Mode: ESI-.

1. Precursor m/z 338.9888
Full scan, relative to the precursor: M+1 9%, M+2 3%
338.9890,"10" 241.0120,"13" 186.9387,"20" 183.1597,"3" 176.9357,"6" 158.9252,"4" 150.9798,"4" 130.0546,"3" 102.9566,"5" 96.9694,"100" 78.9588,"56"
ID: C6H13O12P2-; most likely C6H14O12P2 as [M-H]-. No structure assigned. Class: Organooxygen compounds. Confidence 0.98. RT 0.6 min. Collision energy 35.
Peak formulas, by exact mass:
- 338.9890 C6H13O12P2- (precursor)
- 241.0120 C6H10O8P-
- 96.9694 H2O4P-
- 78.9588 O3P-
Chance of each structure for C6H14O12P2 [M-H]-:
- 30% Fosfructose, O=P(O)(O)OCC1OC(O)(COP(=O)(O)O)C(O)C1O
- 14% 1,6-di-O-phosphono-fructose, O=C(COP(=O)(O)O)C(O)C(O)C(O)COP(=O)(O)O
- 13% Fructose 2,6-bisphosphate, O=P(O)(O)OCC1OC(CO)(OP(=O)(O)O)C(O)C1O
- 43% none of these

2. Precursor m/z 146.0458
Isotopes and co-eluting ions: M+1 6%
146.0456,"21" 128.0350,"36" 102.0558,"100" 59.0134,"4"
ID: Ion formula C5H8NO4-; adduct and structure open. Class: Carboxylic acids and derivatives. Confidence 1.00. RT 0.8 min. Collision energy 35.
Peak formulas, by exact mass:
- 146.0456 C5H8NO4- (precursor)
- 128.0350 C5H6NO3-
- 102.0558 C4H8NO2-

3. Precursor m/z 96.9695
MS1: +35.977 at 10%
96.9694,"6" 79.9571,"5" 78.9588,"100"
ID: Ion formula H2O4P-; adduct and structure open. May be an in-source fragment. Confidence 0.98. RT 0.8 min. Collision energy 35.
Peak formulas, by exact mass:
- 96.9694 H2O4P- (precursor)
- 78.9588 O3P-

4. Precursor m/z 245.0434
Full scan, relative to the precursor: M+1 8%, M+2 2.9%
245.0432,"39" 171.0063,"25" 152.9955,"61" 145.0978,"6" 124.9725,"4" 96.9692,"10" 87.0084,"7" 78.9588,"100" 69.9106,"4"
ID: Ion formula C6H14O8P-; adduct and structure open. Confidence 1.00. RT 0.8 min. Collision energy 35.
Peak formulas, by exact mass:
- 245.0432 C6H14O8P- (precursor)
- 171.0063 C3H8O6P-
- 152.9955 C3H6O5P-
- 96.9692 H2O4P-
- 87.0084 C3H3O3-
- 78.9588 O3P-

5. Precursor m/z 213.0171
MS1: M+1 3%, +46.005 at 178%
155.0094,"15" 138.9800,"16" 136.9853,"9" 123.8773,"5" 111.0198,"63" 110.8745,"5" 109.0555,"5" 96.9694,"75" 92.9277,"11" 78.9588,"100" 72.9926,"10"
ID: Ion formula C5H10O7P-; adduct and structure open. Confidence 1.00. RT 0.9 min. Collision energy 35.
Peak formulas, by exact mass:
- 138.9800 C2H4O5P-
- 96.9694 H2O4P-
- 78.9588 O3P-
- 72.9926 C2HO3-

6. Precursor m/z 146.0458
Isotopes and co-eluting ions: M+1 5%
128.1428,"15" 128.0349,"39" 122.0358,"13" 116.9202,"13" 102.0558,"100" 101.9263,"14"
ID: [M-H]- of C5H9NO4: glutamic acid, NC(CCC(=O)O)C(=O)O. Class: Carboxylic acids and derivatives. Confidence 0.91. RT 0.9 min. Collision energy 35.
Peak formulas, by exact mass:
- 128.0349 C5H6NO3-
- 102.0558 C4H8NO2-
Chance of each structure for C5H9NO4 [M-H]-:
- 91% glutamic acid, NC(CCC(=O)O)C(=O)O
- 9% none of these

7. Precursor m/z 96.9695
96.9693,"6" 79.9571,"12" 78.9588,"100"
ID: Ion formula H2O4P-; adduct and structure open. May be an in-source fragment. Confidence 0.95. RT 0.9 min. Collision energy 35.
Peak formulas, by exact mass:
- 96.9693 H2O4P- (precursor)
- 78.9588 O3P-

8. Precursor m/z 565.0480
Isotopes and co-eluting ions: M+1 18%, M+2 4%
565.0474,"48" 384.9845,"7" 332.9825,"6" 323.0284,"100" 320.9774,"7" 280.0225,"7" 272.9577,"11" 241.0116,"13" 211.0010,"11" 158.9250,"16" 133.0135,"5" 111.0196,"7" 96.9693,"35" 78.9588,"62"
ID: [M-H]- of Uridine diphosphate glucose (C15H24N2O17P2); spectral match. O=c1nc(O)ccn1C1OC(COP(=O)(O)OP(=O)(O)OC2OC(CO)C(O)C(O)C2O)C(O)C1O A positional isomer or stereoisomer could give the same spectrum. Belongs to Pyrimidine nucleotides. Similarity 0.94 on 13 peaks. RT 0.9 min. Collision energy 35.
Peak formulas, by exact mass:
- 565.0474 C15H23N2O17P2- (precursor)
- 384.9845 C9H11N2O11P2-
- 323.0284 C9H12N2O9P-
- 320.9774 C6H11O11P2-
- 280.0225 C8H11NO8P-
- 241.0116 C6H10O8P-
- 211.0010 C5H8O7P-
- 111.0196 C4H3N2O2-
- 96.9693 H2O4P-
- 78.9588 O3P-

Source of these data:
Species: Vibrio cholerae
Instrument: Thermo Fusion Orbitrap
Study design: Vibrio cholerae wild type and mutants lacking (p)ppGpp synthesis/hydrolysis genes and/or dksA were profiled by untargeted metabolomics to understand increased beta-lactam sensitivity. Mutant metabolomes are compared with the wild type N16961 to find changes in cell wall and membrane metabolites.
Strain: N16961 background
Material: bacterial cells
Method: rp neg
Run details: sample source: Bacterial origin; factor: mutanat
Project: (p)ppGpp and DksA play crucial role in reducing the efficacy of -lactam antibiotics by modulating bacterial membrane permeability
